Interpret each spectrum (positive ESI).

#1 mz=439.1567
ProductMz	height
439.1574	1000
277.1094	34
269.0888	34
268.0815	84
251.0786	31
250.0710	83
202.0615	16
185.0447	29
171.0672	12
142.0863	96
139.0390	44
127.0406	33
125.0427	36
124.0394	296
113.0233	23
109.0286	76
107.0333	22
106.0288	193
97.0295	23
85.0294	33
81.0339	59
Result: The ion is C16H27N2O12+. This ion alone may not settle the call. Eluted at 1.8 min.
Peak assignments: 439.1574: precursor | 269.0888: C12H15NO6+• | 185.0447: C8H9O5+ | 142.0863: C7H12NO2+ | 139.0390: C7H7O3+ | 124.0394: C6H6NO2+ | 113.0233: C5H5O3+ | 109.0286: C6H5O2+ | 106.0288: C6H4NO+ | 85.0294: C4H5O2+ | 81.0339: C5H5O+

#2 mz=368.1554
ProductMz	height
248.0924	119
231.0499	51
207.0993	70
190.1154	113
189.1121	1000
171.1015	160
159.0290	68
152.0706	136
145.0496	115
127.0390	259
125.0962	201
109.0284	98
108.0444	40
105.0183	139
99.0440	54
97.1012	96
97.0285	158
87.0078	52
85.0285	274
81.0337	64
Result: Ion C14H26NO10+, likely [M+NH4]+ of C14H22O10; structure open. Eluted at 2.3 min.
Peak assignments: 248.0924: C13H14NO4+ | 189.1121: C9H17O4+ | 171.1015: C9H15O3+ | 159.0290: C6H7O5+ | 152.0706: C8H10NO2+ | 145.0496: C6H9O4+ | 127.0390: C6H7O3+ | 125.0962: C8H13O+ | 109.0284: C6H5O2+ | 105.0183: C3H5O4+ | 99.0440: C5H7O2+ | 97.1012: C7H13+ | 97.0285: C5H5O2+ | 87.0078: C3H3O3+ | 85.0285: C4H5O2+ | 81.0337: C5H5O+

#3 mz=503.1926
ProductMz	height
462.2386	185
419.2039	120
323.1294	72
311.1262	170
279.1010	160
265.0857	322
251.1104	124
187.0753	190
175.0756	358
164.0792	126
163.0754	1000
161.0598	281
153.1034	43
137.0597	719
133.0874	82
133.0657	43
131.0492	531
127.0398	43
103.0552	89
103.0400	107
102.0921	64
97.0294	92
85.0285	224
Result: The ion is C26H31O10+. Eluted at 2.3 min.
Peak assignments: 323.1294: C20H19O4+ | 279.1010: C18H15O3+ | 265.0857: C17H13O3+ | 187.0753: C12H11O2+ | 175.0756: C11H11O2+ | 163.0754: C10H11O2+ | 161.0598: C10H9O2+ | 137.0597: C8H9O2+ | 133.0657: C9H9O+ | 131.0492: C9H7O+ | 127.0398: C6H7O3+ | 103.0552: C8H7+ | 103.0400: C4H7O3+ | 97.0294: C5H5O2+ | 85.0285: C4H5O2+

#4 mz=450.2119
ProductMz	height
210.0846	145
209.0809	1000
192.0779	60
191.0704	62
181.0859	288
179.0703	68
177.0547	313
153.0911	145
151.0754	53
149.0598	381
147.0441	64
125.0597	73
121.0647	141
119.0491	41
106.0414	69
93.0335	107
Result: Ion C23H32NO8+, likely [M+NH4]+ of C23H28O8; structure open. Eluted at 2.3 min.
Peak assignments: 209.0809: C11H13O4+ | 191.0704: C11H11O3+ | 181.0859: C10H13O3+ | 179.0703: C10H11O3+ | 177.0547: C10H9O3+ | 153.0911: C9H13O2+ | 151.0754: C9H11O2+ | 149.0598: C9H9O2+ | 147.0441: C9H7O2+ | 125.0597: C7H9O2+ | 121.0647: C8H9O+ | 119.0491: C8H7O+ | 93.0335: C6H5O+

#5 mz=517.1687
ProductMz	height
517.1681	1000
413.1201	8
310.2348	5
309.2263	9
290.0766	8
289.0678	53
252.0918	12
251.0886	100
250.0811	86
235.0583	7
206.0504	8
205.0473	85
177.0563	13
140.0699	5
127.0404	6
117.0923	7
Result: Ion C24H30NaO11+, likely [M+Na]+ of C24H30O11; structure open. Eluted at 2.5 min.
Peak assignments: 517.1681: precursor | 413.1201: C20H22NaO8+ | 289.0678: C13H14NaO6+ | 251.0886: C11H16NaO5+ | 250.0811: C11H15NaO5+• | 235.0583: C10H12NaO5+ | 205.0473: C9H10NaO4+

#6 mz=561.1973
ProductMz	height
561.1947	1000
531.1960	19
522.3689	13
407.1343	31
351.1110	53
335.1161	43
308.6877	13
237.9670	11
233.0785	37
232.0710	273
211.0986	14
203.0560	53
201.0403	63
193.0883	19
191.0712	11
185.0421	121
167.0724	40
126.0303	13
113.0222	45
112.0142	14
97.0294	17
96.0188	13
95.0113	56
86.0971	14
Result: Ion C26H34NaO12+, likely [M+Na]+ of C26H34O12; structure open. Eluted at 2.4 min.
Peak assignments: 561.1947: precursor | 407.1343: C20H23O9+ | 233.0785: C11H14NaO4+ | 232.0710: C11H13NaO4+• | 203.0560: C8H11O6+ | 201.0403: C8H9O6+ | 191.0712: C11H11O3+ | 185.0421: C6H10NaO5+ | 97.0294: C5H5O2+ | 95.0113: C3H4NaO2+

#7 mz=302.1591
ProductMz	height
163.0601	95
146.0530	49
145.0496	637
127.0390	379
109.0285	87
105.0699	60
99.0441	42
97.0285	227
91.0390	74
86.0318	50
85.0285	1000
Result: Neutral formula C14H20O6 ([M+NH4]+); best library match Phenylethyl 2-Glucoside, SMILES OCC1OC(OCCc2ccccc2)C(O)C(O)C1O. Stereochemistry is not determined. Class: Organic oxygen compounds > Organooxygen compounds. Eluted at 2.2 min.
Peak assignments: 163.0601: C6H11O5+ | 145.0496: C6H9O4+ | 127.0390: C6H7O3+ | 109.0285: C6H5O2+ | 105.0699: C8H9+ | 99.0441: C5H7O2+ | 97.0285: C5H5O2+ | 91.0390: C3H7O3+ | 85.0285: C4H5O2+

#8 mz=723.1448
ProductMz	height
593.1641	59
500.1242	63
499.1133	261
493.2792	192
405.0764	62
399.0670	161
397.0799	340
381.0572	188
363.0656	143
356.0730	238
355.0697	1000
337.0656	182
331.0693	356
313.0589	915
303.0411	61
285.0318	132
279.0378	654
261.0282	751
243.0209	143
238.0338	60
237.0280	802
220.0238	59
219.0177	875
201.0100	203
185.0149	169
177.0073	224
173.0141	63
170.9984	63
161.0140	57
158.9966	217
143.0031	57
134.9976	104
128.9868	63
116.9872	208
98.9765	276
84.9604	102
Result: Unassigned. Eluted at 2.2 min.

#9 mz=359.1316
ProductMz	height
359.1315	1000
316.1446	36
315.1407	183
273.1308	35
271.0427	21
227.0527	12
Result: Ion C14H24NaO9+, likely [M+Na]+ of C14H24O9; structure open. Likely class: Fatty Acyls. Eluted at 2.5 min.
Peak assignments: 359.1315: precursor | 315.1407: C13H24NaO7+ (CO2 lost) | 273.1308: C11H22NaO6+ (C3H2O3 lost) | 271.0427: C9H12NaO8+ (C5H12O lost) | 227.0527: C8H12NaO6+

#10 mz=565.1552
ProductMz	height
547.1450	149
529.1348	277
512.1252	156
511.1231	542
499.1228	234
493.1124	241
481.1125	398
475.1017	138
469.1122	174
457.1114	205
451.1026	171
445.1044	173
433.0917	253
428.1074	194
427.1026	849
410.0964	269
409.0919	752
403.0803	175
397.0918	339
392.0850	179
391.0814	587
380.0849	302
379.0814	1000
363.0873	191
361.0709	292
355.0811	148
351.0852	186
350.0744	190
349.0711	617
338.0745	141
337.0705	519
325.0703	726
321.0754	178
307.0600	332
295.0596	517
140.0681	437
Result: Putatively Isoschaftoside (C26H28O14, [M+H]+): O=c1cc(-c2ccc(O)cc2)oc2c(C3OC(CO)C(O)C(O)C3O)c(O)c(C3OCC(O)C(O)C3O)c(O)c12. Eluted at 2.2 min.
Peak assignments: 547.1450: C26H27O13+ (H2O lost) | 529.1348: C26H25O12+ (2 H2O lost) | 511.1231: C26H23O11+ (3 H2O lost) | 499.1228: C25H23O11+ (CH6O3 lost) | 493.1124: C26H21O10+ (H8O4 lost) | 481.1125: C25H21O10+ (CH8O4 lost) | 475.1017: C26H19O9+ (H10O5 lost) | 469.1122: C24H21O10+ (C2H8O4 lost) | 457.1114: C23H21O10+ | 451.1026: C24H19O9+ | 433.0917: C24H17O8+ | 427.1026: C22H19O9+ | 403.0803: C23H15O7+ | 397.0918: C21H17O8+ | 355.0811: C19H15O7+ | 351.0852: C20H15O6+ | 337.0705: C19H13O6+ | 325.0703: C18H13O6+ | 321.0754: C19H13O5+ | 307.0600: C18H11O5+ | 295.0596: C17H11O5+

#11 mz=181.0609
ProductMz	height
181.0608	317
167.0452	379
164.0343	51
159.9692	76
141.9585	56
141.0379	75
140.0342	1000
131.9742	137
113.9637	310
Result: The ion is C8H9N2O3+. Eluted at 1.8 min.
Peak assignments: 181.0608: precursor | 167.0452: C7H7N2O3+ (CH2 lost) | 164.0343: C8H6NO3+ (NH3 lost) | 140.0342: C6H6NO3+ (C2H3N lost)

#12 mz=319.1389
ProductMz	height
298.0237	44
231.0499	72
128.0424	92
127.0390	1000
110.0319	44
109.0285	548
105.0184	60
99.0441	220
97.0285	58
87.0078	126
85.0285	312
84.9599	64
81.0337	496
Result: The ion is C14H23O8+. Eluted at 2.5 min.
Peak assignments: 231.0499: C9H11O7+ (C5H12O lost) | 127.0390: C6H7O3+ | 109.0285: C6H5O2+ | 105.0184: C3H5O4+ | 99.0441: C5H7O2+ | 97.0285: C5H5O2+ | 87.0078: C3H3O3+ | 85.0285: C4H5O2+ | 81.0337: C5H5O+

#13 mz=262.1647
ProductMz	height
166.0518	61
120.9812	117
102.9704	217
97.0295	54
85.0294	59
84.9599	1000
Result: Not annotated. Eluted at 2.3 min.

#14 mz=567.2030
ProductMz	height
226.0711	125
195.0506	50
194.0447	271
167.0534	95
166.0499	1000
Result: Ion C22H35N2O15+, likely [M+NH4]+ of C22H31NO15; structure open. Likely class: Benzoxazines. Eluted at 2.1 min.
Peak assignments: 226.0711: C10H12NO5+ | 194.0447: C9H8NO4+ | 166.0499: C8H8NO3+
Possible structures for C22H31NO15 [M+NH4]+ (probability): 0.07 COc1ccc2c(c1)OC(OC1OC(CO)C(O)C(OC3OC(CO)C(O)C(O)C3O)C1O)C(=O)N2OC (in silico) | 0.05 COc1ccc2c(c1)OC(OC1OC(COC3OC(CO)C(O)C(O)C3O)C(O)C(O)C1O)C(=O)N2OC (in silico) | 0.04 COc1ccc2c(c1)OC(OC1OC(CO)C(OC3OC(CO)C(O)C(O)C3O)C(O)C1O)C(=O)N2OC (in silico) | 0.84 something else

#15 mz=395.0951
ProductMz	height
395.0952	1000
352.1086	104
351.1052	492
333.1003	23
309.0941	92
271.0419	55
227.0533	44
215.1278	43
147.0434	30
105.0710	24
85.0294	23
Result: Ion C16H20NaO10+, likely [M+Na]+ of C16H20O10; structure open. Eluted at 2.3 min.
Peak assignments: 395.0952: precursor | 351.1052: C15H20NaO8+ (CO2 lost) | 309.0941: C13H18NaO7+ (C3H2O3 lost) | 271.0419: C9H12NaO8+ | 227.0533: C8H12NaO6+ | 147.0434: C9H7O2+ | 85.0294: C4H5O2+
Possible structures for C16H20O10 [M+Na]+ (probability): 0.16 COc1ccc(OC2OC(COC(=O)CC(=O)O)C(O)C(O)C2O)cc1 (in silico) | 0.84 something else

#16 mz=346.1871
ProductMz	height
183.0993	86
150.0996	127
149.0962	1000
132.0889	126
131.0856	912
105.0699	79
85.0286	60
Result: Ion C16H28NO7+, likely [M+NH4]+ of C16H24O7; structure open. Eluted at 1.9 min.
Peak assignments: 149.0962: C10H13O+ | 131.0856: C10H11+ | 105.0699: C8H9+ | 85.0286: C4H5O2+

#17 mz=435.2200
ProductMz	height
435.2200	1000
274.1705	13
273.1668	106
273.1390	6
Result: Ion C18H36NaO10+, likely [M+Na]+ of C18H36O10; structure open. Eluted at 2.1 min.
Peak assignments: 435.2200: precursor | 273.1668: C12H26NaO5+

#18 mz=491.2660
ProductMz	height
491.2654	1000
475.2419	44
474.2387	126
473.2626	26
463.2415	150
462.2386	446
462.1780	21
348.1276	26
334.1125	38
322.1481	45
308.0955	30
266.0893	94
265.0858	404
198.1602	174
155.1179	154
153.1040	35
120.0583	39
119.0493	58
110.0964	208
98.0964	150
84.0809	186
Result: Ion C28H35N4O4+, likely [M+H]+ of C28H34N4O4; structure open. Eluted at 1.9 min.
Peak assignments: 491.2654: precursor | 474.2387: C28H32N3O4+ (NH3 lost) | 462.2386: C27H32N3O4+ (CH3N lost) | 265.0858: C17H13O3+ | 198.1602: C10H20N3O+ | 155.1179: C8H15N2O+ | 119.0493: C8H7O+ | 110.0964: C7H12N+ | 98.0964: C6H12N+ | 84.0809: C5H10N+

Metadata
Organism: Zea mays with Bacillus subtilis
Mass spectrometer: Q-Exactive
Preparation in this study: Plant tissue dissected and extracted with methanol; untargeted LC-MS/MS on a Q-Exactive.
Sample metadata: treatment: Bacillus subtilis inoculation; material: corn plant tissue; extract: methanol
Data set: Corn-Bacillus Interaction V
MassIVE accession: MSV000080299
